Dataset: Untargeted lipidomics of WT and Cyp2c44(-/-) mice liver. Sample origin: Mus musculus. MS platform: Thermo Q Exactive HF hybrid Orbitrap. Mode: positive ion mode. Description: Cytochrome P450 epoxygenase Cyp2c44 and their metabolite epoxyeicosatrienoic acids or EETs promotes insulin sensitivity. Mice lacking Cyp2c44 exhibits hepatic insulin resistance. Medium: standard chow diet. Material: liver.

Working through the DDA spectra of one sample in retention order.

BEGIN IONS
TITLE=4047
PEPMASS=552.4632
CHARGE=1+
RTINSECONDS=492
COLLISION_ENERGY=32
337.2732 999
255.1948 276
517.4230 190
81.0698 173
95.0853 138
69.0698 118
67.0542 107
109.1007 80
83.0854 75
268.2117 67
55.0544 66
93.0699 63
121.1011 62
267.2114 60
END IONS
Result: DG 12:1_18:2, C33H58O5, [M+NH4]+; diacylglycerol by its class-specific fragments.

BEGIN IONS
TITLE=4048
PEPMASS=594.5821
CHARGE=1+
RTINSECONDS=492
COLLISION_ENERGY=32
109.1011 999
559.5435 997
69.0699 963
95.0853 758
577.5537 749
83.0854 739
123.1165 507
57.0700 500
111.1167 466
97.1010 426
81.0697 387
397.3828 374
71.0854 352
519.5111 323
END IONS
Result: Ion formula C38H76NO3+; adduct and structure open.

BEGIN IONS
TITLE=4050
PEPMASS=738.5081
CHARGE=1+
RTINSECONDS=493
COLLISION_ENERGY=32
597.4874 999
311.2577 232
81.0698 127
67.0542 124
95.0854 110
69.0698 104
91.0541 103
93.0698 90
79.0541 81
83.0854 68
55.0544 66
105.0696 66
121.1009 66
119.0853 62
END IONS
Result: phosphatidylethanolamine; PE 36:5; C41H72NO8P; [M+H]+. Only the total of carbons and double bonds is known.

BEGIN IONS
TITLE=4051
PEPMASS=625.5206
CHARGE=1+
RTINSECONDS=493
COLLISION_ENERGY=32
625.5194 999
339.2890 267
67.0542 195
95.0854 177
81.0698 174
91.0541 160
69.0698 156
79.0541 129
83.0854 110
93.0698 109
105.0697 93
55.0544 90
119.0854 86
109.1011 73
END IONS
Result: C41H69O4+; most likely C41H70O5 as [M+H-H2O]+. No structure assigned. Class: Glycerolipids.

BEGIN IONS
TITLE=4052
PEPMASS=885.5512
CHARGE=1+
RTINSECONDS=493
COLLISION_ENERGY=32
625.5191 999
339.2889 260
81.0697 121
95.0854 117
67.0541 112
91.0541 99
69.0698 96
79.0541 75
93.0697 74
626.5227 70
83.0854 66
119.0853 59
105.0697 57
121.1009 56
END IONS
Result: C47H82O13P+; most likely C47H81O13P as [M+H]+. No structure assigned. Class: Glycerophospholipids.

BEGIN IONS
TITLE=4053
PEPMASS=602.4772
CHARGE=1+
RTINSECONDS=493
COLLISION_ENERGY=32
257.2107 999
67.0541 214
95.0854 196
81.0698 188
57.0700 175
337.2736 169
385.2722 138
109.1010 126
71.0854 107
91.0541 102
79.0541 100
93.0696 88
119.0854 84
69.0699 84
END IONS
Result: Lipid: DG 12:0_22:6 (C37H60O5, [M+NH4]+). Double-bond positions are not determined.

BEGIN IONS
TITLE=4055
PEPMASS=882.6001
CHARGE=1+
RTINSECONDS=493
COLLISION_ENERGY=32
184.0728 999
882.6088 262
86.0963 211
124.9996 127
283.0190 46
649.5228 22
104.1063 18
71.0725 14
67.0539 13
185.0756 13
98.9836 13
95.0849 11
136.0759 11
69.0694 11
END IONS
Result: Lipid: PC 44:10 (C52H84NO8P, [M+H]+).

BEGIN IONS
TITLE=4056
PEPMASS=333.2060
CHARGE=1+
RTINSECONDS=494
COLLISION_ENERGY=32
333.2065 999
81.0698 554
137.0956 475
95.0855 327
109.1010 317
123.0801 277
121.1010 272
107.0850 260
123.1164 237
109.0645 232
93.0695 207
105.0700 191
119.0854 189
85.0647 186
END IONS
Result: Ion formula C20H29O4+; adduct and structure open.

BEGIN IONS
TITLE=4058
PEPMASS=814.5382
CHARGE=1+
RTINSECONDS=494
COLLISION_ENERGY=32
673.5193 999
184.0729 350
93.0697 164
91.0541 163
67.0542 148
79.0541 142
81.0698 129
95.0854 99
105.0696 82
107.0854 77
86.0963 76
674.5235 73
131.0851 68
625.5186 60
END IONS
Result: Ion formula C45H78NNaO8P+; adduct and structure open. Another ion of the same compound would help confirm this.

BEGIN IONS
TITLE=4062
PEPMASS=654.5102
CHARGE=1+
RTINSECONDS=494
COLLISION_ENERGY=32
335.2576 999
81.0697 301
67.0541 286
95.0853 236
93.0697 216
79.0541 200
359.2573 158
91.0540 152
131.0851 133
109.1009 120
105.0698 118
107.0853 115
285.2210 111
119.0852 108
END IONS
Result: C41H68NO5+; most likely C41H64O5 as [M+NH4]+. No structure assigned. Class: Glycerolipids.

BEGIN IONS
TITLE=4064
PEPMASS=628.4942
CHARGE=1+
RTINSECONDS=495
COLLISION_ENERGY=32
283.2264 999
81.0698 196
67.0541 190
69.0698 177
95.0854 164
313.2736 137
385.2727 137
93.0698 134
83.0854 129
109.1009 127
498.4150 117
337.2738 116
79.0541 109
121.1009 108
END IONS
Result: Lipid: DG 14:1_22:6 (C39H62O5, [M+NH4]+).

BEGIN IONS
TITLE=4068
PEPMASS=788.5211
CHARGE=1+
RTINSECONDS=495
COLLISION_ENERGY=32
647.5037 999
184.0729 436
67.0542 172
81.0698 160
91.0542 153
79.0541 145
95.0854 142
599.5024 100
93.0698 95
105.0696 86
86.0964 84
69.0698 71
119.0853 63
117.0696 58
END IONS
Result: Ion formula C45H75NO8P+; adduct and structure open. Class: Glycerophospholipids.
